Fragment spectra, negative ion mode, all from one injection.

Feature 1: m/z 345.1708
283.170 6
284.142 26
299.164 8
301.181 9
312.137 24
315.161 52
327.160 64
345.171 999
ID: Ion formula C20H25O5-; adduct and structure open. (p = 1.00). Collision energy 27.5.
Peak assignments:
283.170: C19H23O2- (CH2O3 lost)
284.142: C18H20O3-•
301.181: C19H25O3- (CO2 lost)
312.137: C19H20O4-•
315.161: C19H23O4- (CH2O lost)
327.160: C20H23O4- (H2O lost)
345.171: precursor

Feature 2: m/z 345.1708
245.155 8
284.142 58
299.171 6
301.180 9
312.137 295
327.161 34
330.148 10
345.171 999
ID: Ion formula C20H25O5-; adduct and structure open. (p = 1.00). Collision energy 27.5.
Peak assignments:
284.142: C18H20O3-•
312.137: C19H20O4-•
327.161: C20H23O4- (H2O lost)
345.171: precursor

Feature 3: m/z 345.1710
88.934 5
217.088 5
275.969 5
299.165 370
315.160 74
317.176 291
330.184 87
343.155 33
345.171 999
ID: Ion formula C20H25O5-; adduct and structure open. (p = 1.00). Collision energy 27.5.
Peak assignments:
299.165: C19H23O3- (CH2O2 lost)
315.160: C19H23O4- (CH2O lost)
317.176: C19H25O4- (CO lost)
345.171: precursor

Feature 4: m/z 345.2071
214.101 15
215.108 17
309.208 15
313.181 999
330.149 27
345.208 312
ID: C21H29O4-; most likely C21H30O4 as [M-H]-. No structure assigned. (p = 0.94). Collision energy 27.5.
Peak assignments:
313.181: C20H25O3- (CH4O lost)
345.208: precursor

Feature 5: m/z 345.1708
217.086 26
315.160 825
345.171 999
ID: Ion formula C20H25O5-; adduct and structure open. (p = 1.00). Collision energy 27.5.
Peak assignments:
315.160: C19H23O4- (CH2O lost)
345.171: precursor

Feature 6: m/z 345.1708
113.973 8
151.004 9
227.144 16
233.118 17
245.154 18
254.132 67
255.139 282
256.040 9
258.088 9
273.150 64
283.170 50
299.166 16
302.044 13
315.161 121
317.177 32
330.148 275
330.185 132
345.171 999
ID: Ion formula C20H25O5-; adduct and structure open. (p = 1.00). Collision energy 27.5.
Peak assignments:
227.144: C16H19O-
233.118: C14H17O3-
245.154: C16H21O2-
254.132: C17H18O2-•
255.139: C17H19O2- (C3H6O3 lost)
273.150: C17H21O3- (C3H4O2 lost)
283.170: C19H23O2- (CH2O3 lost)
299.166: C19H23O3- (CH2O2 lost)
315.161: C19H23O4- (CH2O lost)
317.177: C19H25O4- (CO lost)
330.148: C19H22O5-•
345.171: precursor

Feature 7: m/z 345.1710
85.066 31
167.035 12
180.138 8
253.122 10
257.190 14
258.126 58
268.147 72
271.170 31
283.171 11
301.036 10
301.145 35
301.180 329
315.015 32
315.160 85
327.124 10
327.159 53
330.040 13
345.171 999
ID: Ion formula C20H25O5-; adduct and structure open. (p = 1.00). Collision energy 27.5.
Peak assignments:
85.066: C5H9O-
257.190: C18H25O- (C2O4 lost)
258.126: C16H18O3-•
268.147: C18H20O2-•
271.170: C18H23O2- (C2H2O3 lost)
301.145: C18H21O4- (C2H4O lost)
301.180: C19H25O3- (CO2 lost)
315.160: C19H23O4- (CH2O lost)
345.171: precursor

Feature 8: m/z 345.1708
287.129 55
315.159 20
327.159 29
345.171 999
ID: Ion formula C20H25O5-; adduct and structure open. (p = 1.00). Collision energy 27.5.
Peak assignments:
287.129: C17H19O4- (C3H6O lost)
345.171: precursor

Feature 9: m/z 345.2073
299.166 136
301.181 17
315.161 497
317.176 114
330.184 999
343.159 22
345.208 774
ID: C21H29O4-; most likely C21H30O4 as [M-H]-. No structure assigned. Class: Prenol lipids. (p = 0.99). Collision energy 27.5.
Possible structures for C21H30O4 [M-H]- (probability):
Triptonoterpenol, COc1c(C(C)C)cc(O)c2c1CCC1C(C)(CO)C(=O)CCC21C (0.21)
not listed (0.79)
Peak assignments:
299.166: C19H23O3- (C2H6O lost)
315.161: C19H23O4- (C2H6 lost)
317.176: C19H25O4- (C2H4 lost)
330.184: C20H26O4-•
345.208: precursor

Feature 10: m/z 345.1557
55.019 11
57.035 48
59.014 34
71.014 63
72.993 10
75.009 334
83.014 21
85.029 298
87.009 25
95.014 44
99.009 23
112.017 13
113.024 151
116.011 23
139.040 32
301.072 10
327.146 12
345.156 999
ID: C16H25O8-; most likely C16H26O8 as [M-H]-. No structure assigned. (p = 0.92). Collision energy 27.5.
Peak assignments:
57.035: C3H5O-
59.014: C2H3O2-
71.014: C3H3O2-
75.009: C2H3O3-
83.014: C4H3O2-
85.029: C4H5O2-
87.009: C3H3O3-
95.014: C5H3O2-
99.009: C4H3O3-
113.024: C5H5O3-
139.040: C7H7O3-
345.156: precursor

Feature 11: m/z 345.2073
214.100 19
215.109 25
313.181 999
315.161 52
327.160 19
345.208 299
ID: C21H29O4-; most likely C21H30O4 as [M-H]-. No structure assigned. (p = 0.94). Collision energy 27.5.
Peak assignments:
313.181: C20H25O3- (CH4O lost)
315.161: C19H23O4- (C2H6 lost)
345.208: precursor

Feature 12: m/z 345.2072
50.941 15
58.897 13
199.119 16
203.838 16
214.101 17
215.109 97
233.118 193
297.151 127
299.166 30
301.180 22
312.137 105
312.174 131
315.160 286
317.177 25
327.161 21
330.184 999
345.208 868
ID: C21H29O4-; most likely C21H30O4 as [M-H]-. No structure assigned. (p = 0.96). Collision energy 27.5.
Possible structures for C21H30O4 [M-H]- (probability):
Triptonoterpenol, COc1c(C(C)C)cc(O)c2c1CCC1C(C)(CO)C(=O)CCC21C (0.21)
not listed (0.79)
Peak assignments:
215.109: C14H15O2-
233.118: C14H17O3-
297.151: C19H21O3- (C2H8O lost)
312.174: C20H24O3-•
315.160: C19H23O4- (C2H6 lost)
330.184: C20H26O4-•
345.208: precursor

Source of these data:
Organism listed for the study: Taxus wallichiana var. chinensis
Mass spectrometer: Q Exactive
Dataset: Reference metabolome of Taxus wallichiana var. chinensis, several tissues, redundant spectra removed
